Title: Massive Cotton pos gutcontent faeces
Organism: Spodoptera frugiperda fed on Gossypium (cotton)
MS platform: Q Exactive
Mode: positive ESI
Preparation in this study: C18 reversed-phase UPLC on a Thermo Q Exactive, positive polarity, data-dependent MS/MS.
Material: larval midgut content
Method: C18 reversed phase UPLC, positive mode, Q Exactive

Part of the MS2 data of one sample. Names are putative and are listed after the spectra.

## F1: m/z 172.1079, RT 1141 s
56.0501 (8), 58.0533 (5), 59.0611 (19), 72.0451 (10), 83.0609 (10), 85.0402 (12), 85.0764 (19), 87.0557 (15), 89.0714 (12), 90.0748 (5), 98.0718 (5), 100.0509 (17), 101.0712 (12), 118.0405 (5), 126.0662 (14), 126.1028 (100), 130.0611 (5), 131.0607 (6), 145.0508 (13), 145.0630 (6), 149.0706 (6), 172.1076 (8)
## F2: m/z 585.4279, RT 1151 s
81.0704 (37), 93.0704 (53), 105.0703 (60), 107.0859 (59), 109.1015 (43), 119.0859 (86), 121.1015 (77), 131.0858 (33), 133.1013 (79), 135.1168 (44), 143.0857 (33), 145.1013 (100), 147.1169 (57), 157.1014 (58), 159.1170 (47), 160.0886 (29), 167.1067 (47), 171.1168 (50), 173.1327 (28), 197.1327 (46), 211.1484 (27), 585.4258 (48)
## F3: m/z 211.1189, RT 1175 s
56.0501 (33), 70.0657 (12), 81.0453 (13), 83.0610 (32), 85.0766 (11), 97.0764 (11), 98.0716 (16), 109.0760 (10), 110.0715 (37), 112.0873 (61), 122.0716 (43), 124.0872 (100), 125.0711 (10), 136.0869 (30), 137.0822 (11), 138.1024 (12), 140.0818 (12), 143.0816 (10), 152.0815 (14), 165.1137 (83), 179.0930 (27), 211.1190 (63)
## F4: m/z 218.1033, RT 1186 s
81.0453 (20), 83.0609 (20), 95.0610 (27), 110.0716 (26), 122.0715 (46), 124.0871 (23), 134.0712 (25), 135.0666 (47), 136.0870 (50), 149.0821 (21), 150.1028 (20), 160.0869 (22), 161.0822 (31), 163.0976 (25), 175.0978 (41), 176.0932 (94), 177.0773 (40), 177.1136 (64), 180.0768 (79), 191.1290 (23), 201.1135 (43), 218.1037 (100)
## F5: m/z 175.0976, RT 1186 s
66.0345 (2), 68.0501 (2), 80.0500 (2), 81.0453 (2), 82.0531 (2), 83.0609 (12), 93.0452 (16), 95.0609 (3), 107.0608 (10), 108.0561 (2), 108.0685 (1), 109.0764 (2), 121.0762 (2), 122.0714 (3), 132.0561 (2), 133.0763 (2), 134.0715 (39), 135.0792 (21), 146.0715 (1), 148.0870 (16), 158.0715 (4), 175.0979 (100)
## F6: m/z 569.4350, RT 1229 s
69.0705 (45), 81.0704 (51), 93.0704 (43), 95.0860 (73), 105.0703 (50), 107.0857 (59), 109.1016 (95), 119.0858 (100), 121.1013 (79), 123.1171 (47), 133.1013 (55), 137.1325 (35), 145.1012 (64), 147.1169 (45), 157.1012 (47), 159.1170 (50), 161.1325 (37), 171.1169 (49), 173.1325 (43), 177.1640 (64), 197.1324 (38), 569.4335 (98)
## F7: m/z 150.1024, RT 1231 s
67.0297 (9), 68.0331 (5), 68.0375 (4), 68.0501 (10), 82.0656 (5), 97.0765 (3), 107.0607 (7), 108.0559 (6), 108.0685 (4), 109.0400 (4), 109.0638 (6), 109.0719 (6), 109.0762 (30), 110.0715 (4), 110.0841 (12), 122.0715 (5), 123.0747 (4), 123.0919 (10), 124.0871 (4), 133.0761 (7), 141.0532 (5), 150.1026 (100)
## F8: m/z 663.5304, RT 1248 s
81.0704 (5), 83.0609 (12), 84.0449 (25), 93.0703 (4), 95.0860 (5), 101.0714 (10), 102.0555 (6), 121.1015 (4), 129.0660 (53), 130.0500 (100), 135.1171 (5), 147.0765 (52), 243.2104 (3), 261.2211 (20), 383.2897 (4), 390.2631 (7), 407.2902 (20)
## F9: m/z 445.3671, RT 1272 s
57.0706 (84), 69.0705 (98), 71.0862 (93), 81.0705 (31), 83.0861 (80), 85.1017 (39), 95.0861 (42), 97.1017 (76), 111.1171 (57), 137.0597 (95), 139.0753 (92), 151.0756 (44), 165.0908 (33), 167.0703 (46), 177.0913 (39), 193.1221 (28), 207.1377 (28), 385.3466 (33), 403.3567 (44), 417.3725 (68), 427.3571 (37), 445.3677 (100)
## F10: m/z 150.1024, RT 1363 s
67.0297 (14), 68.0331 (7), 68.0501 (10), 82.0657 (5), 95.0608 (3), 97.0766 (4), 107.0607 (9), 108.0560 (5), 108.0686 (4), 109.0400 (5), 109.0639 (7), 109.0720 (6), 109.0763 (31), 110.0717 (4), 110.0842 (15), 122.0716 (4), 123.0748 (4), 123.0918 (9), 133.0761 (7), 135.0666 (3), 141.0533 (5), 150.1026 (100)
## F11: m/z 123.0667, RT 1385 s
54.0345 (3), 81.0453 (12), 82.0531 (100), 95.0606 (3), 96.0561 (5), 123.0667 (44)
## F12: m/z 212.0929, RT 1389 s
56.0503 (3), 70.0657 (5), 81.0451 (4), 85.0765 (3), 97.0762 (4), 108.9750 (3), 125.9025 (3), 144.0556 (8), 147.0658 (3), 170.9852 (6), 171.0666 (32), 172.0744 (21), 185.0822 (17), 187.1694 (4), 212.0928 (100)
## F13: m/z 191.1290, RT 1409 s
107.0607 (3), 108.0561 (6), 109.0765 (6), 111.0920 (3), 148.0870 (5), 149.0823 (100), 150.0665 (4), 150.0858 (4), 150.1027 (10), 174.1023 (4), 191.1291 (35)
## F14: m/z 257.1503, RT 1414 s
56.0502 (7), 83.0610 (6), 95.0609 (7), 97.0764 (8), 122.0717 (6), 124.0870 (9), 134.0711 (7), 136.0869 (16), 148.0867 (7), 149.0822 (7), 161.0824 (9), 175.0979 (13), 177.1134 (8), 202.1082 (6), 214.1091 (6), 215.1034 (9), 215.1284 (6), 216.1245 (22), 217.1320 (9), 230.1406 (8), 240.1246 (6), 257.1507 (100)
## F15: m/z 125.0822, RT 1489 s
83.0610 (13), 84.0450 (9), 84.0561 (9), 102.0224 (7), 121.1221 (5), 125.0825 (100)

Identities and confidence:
F1 (172.1079): Composition C7H14N3O2+; not identified further.
Peak assignments: 56.0501 = C3H6N+ loss of C4H8N2O2 | 59.0611 = C2H7N2+ loss of C5H7NO2 | 72.0451 = C3H6NO+ loss of C4H8N2O | 83.0609 = C4H7N2+ loss of C3H7NO2 | 85.0402 = C3H5N2O+ loss of C4H9NO | 85.0764 = C4H9N2+ loss of C3H5NO2 | 87.0557 = C3H7N2O+ loss of C4H7NO | 89.0714 = C3H9N2O+ loss of C4H5NO | 98.0718 = C4H8N3+ loss of C3H6O2 | 100.0509 = C3H6N3O+ loss of C4H8O | 101.0712 = C4H9N2O+ loss of C3H5NO | 126.0662 = C5H8N3O+ loss of C2H6O | 126.1028 = C6H12N3+ loss of CH2O2 | 130.0611 = C4H8N3O2+ loss of C3H6 | 172.1076 = C7H14N3O2+ precursor
F2 (585.4279): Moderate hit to Antheraxanthin, CC(C=CC=C(C)C=CC1=C(C)CC(O)CC1(C)C)=CC=CC=C(C)C=CC=C(C)C=CC12OC1(C)CC(O)CC2(C)C; C40H56O3 as [M+H]+. The formula is firmer than the structure.
Peak assignments: 93.0704 = C7H9+ | 105.0703 = C8H9+ | 107.0859 = C8H11+ | 109.1015 = C8H13+ | 119.0859 = C9H11+ | 121.1015 = C9H13+ | 131.0858 = C10H11+ | 133.1013 = C10H13+ | 135.1168 = C10H15+ | 143.0857 = C11H11+ | 145.1013 = C11H13+ | 147.1169 = C11H15+ | 157.1014 = C12H13+ | 159.1170 = C12H15+ | 171.1168 = C13H15+ | 173.1327 = C13H17+ | 197.1327 = C15H17+ | 211.1484 = C16H19+ | 585.4258 = C40H57O3+ precursor
F3 (211.1189): Ion C9H15N4O2+, likely [M+H]+ of C9H14N4O2; structure open.
Peak assignments: 56.0501 = C3H6N+ loss of C6H9N3O2 | 70.0657 = C4H8N+ loss of C5H7N3O2 | 81.0453 = C4H5N2+ loss of C5H10N2O2 | 83.0610 = C4H7N2+ loss of C5H8N2O2 | 85.0766 = C4H9N2+ loss of C5H6N2O2 | 97.0764 = C5H9N2+ loss of C4H6N2O2 | 98.0716 = C4H8N3+ loss of C5H7NO2 | 109.0760 = C6H9N2+ loss of C3H6N2O2 | 110.0715 = C5H8N3+ loss of C4H7NO2 | 112.0873 = C5H10N3+ loss of C4H5NO2 | 122.0716 = C6H8N3+ loss of C3H7NO2 | 124.0872 = C6H10N3+ loss of C3H5NO2 | 125.0711 = C6H9N2O+ loss of C3H6N2O | 136.0869 = C7H10N3+ loss of C2H5NO2 | 137.0822 = C6H9N4+ loss of C3H6O2 | 138.1024 = C7H12N3+ loss of C2H3NO2 | 140.0818 = C6H10N3O+ loss of C3H5NO | 143.0816 = C6H11N2O2+ loss of C3H4N2 | 152.0815 = C7H10N3O+ loss of C2H5NO | 165.1137 = C8H13N4+ loss of CH2O2 | 179.0930 = C8H11N4O+ loss of CH4O | 211.1190 = C9H15N4O2+ precursor
F4 (218.1033): Composition C10H12N5O+; not identified further. Another ion of the same compound would help confirm this.
Peak assignments: 81.0453 = C4H5N2+ loss of C6H7N3O | 83.0609 = C4H7N2+ loss of C6H5N3O | 95.0610 = C5H7N2+ loss of C5H5N3O | 110.0716 = C5H8N3+ loss of C5H4N2O | 122.0715 = C6H8N3+ loss of C4H4N2O | 124.0871 = C6H10N3+ loss of C4H2N2O | 134.0712 = C7H8N3+ loss of C3H4N2O | 135.0666 = C6H7N4+ loss of C4H5NO | 136.0870 = C7H10N3+ loss of C3H2N2O | 149.0821 = C7H9N4+ loss of C3H3NO | 150.1028 = C8H12N3+ loss of C2N2O | 160.0869 = C9H10N3+ loss of CH2N2O | 161.0822 = C8H9N4+ loss of C2H3NO | 163.0976 = C8H11N4+ loss of C2HNO | 175.0978 = C9H11N4+ loss of HNCO | 176.0932 = C8H10N5+ loss of C2H2O | 177.0773 = C8H9N4O+ loss of C2H3N | 218.1037 = C10H12N5O+ precursor
F5 (175.0976): Level 3: related to the [M+H-H2O]+ ion of a known compound, CCc1noc(C2CN=CNC2)n1, with +C (+12.0000 Da). That gives C9H11N4+. Treat the relationship as a lead only. Possibly an in-source product of F4.
Peak assignments: 66.0345 = C4H4N+ loss of C5H7N3 | 81.0453 = C4H5N2+ loss of C5H6N2 | 93.0452 = C5H5N2+ loss of C4H6N2 | 95.0609 = C5H7N2+ loss of C4H4N2 | 107.0608 = C6H7N2+ loss of C3H4N2 | 109.0764 = C6H9N2+ loss of C3H2N2 | 121.0762 = C7H9N2+ loss of C2H2N2 | 122.0714 = C6H8N3+ loss of C3H3N | 133.0763 = C8H9N2+ loss of CH2N2 | 134.0715 = C7H8N3+ loss of C2H3N | 135.0792 = C7H9N3+• | 148.0870 = C8H10N3+ loss of HCN | 175.0979 = C9H11N4+ precursor
F6 (569.4350): Formula C40H56O2, ion [M+H]+. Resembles Zeaxanthin (C(C=CC(C)=CC=CC=C(C)C=CC=C(C)C=CC1=C(C)CC(O)CC1(C)C)=C(C)C=CC1=C(C)CC(O)CC1(C)C) but not peak for peak; possibly an isomer.
Peak assignments: 93.0704 = C7H9+ | 95.0860 = C7H11+ | 105.0703 = C8H9+ | 107.0857 = C8H11+ | 109.1016 = C8H13+ | 119.0858 = C9H11+ | 121.1013 = C9H13+ | 133.1013 = C10H13+ | 145.1012 = C11H13+ | 147.1169 = C11H15+ | 157.1012 = C12H13+ | 159.1170 = C12H15+ | 161.1325 = C12H17+ | 171.1169 = C13H15+ | 173.1325 = C13H17+ | 197.1324 = C15H17+ | 569.4335 = C40H57O2+ precursor
F7 (150.1024): Composition C8H12N3+; not identified further. Estimated probability 0.97.
Peak assignments: 67.0297 = C3H3N2+ loss of C5H9N | 68.0501 = C4H6N+ loss of C4H6N2 | 82.0656 = C5H8N+ loss of C3H4N2 | 97.0765 = C5H9N2+ loss of C3H3N | 107.0607 = C6H7N2+ loss of C2H5N | 108.0559 = C5H6N3+ loss of C3H6 | 108.0685 = C6H8N2+• | 109.0638 = C5H7N3+• | 109.0762 = C6H9N2+ loss of C2H3N | 110.0715 = C5H8N3+ loss of C3H4 | 122.0715 = C6H8N3+ loss of C2H4 | 123.0919 = C7H11N2+ loss of HCN | 124.0871 = C6H10N3+ loss of C2H2 | 133.0761 = C8H9N2+ loss of NH3 | 150.1026 = C8H12N3+ precursor
F8 (663.5304): Ion C39H71N2O6+, likely [M+H]+ of C39H70N2O6; structure open.
Possible structures for C39H70N2O6 [M+H]+ (probability): CCCCCC=CCC=CC(CCCCCCC(=O)NC(CCC(N)=O)C(=O)O)OC(=O)CCCCCCCCCCCCCCC (in silico) 0.19 | not listed 0.81
Peak assignments: 81.0704 = C6H9+ | 83.0609 = C4H7N2+ | 84.0449 = C4H6NO+ | 95.0860 = C7H11+ | 101.0714 = C4H9N2O+ | 102.0555 = C4H8NO2+ | 121.1015 = C9H13+ | 129.0660 = C5H9N2O2+ | 130.0500 = C5H8NO3+ | 135.1171 = C10H15+ | 147.0765 = C5H11N2O3+ | 261.2211 = C18H29O+ | 407.2902 = C23H39N2O4+
F9 (445.3671): Composition C29H49O3+; not identified further.
Peak assignments: 57.0706 = C4H9+ | 69.0705 = C5H9+ | 71.0862 = C5H11+ | 81.0705 = C6H9+ | 83.0861 = C6H11+ | 85.1017 = C6H13+ | 95.0861 = C7H11+ | 97.1017 = C7H13+ | 111.1171 = C8H15+ | 137.0597 = C8H9O2+ | 139.0753 = C8H11O2+ | 151.0756 = C9H11O2+ | 165.0908 = C10H13O2+ | 167.0703 = C9H11O3+ | 177.0913 = C11H13O2+ | 193.1221 = C12H17O2+ | 207.1377 = C13H19O2+ | 385.3466 = C27H45O+ loss of C2H4O2 | 403.3567 = C27H47O2+ loss of C2H2O | 417.3725 = C28H49O2+ loss of CO | 427.3571 = C29H47O2+ loss of H2O | 445.3677 = C29H49O3+ precursor
F10 (150.1024): Composition C8H12N3+; not identified further. Estimated probability 0.97.
Peak assignments: 67.0297 = C3H3N2+ loss of C5H9N | 68.0501 = C4H6N+ loss of C4H6N2 | 82.0657 = C5H8N+ loss of C3H4N2 | 95.0608 = C5H7N2+ loss of C3H5N | 97.0766 = C5H9N2+ loss of C3H3N | 107.0607 = C6H7N2+ loss of C2H5N | 108.0560 = C5H6N3+ loss of C3H6 | 108.0686 = C6H8N2+• | 109.0639 = C5H7N3+• | 109.0763 = C6H9N2+ loss of C2H3N | 110.0717 = C5H8N3+ loss of C3H4 | 122.0716 = C6H8N3+ loss of C2H4 | 123.0918 = C7H11N2+ loss of HCN | 133.0761 = C8H9N2+ loss of NH3 | 150.1026 = C8H12N3+ precursor
F11 (123.0667): Composition C5H7N4+; not identified further.
Peak assignments: 81.0453 = C4H5N2+ loss of CH2N2 | 96.0561 = C4H6N3+ loss of HCN | 123.0667 = C5H7N4+ precursor
F12 (212.0929): Composition C11H10N5+; not identified further. Estimated probability 0.99.
Peak assignments: 56.0503 = C3H6N+ loss of C8H4N4 | 81.0451 = C4H5N2+ loss of C7H5N3 | 144.0556 = C8H6N3+ loss of C3H4N2 | 171.0666 = C9H7N4+ loss of C2H3N | 172.0744 = C9H8N4+• | 185.0822 = C10H9N4+ loss of HCN | 212.0928 = C11H10N5+ precursor
F13 (191.1290): Composition C10H15N4+; not identified further.
Peak assignments: 108.0561 = C5H6N3+ loss of C5H9N | 109.0765 = C6H9N2+ loss of C4H6N2 | 148.0870 = C8H10N3+ loss of C2H5N | 149.0823 = C7H9N4+ loss of C3H6 | 150.1027 = C8H12N3+ loss of C2H3N | 174.1023 = C10H12N3+ loss of NH3 | 191.1291 = C10H15N4+ precursor
F14 (257.1503): Composition C13H17N6+; not identified further. Another ion of the same compound would help confirm this.
Peak assignments: 56.0502 = C3H6N+ | 83.0610 = C4H7N2+ loss of C9H10N4 | 95.0609 = C5H7N2+ loss of C8H10N4 | 97.0764 = C5H9N2+ loss of C8H8N4 | 122.0717 = C6H8N3+ loss of C7H9N3 | 124.0870 = C6H10N3+ loss of C7H7N3 | 134.0711 = C7H8N3+ loss of C6H9N3 | 136.0869 = C7H10N3+ loss of C6H7N3 | 148.0867 = C8H10N3+ loss of C5H7N3 | 149.0822 = C7H9N4+ loss of C6H8N2 | 161.0824 = C8H9N4+ loss of C5H8N2 | 175.0979 = C9H11N4+ loss of C4H6N2 | 214.1091 = C11H12N5+ loss of C2H5N | 216.1245 = C11H14N5+ loss of C2H3N | 217.1320 = C11H15N5+• | 230.1406 = C12H16N5+ loss of HCN | 240.1246 = C13H14N5+ loss of NH3 | 257.1507 = C13H17N6+ precursor
F15 (125.0822): Composition C5H9N4+; not identified further. Estimated probability 0.98.
Peak assignments: 83.0610 = C4H7N2+ loss of CH2N2 | 84.0561 = C3H6N3+ loss of C2H3N | 125.0825 = C5H9N4+ precursor
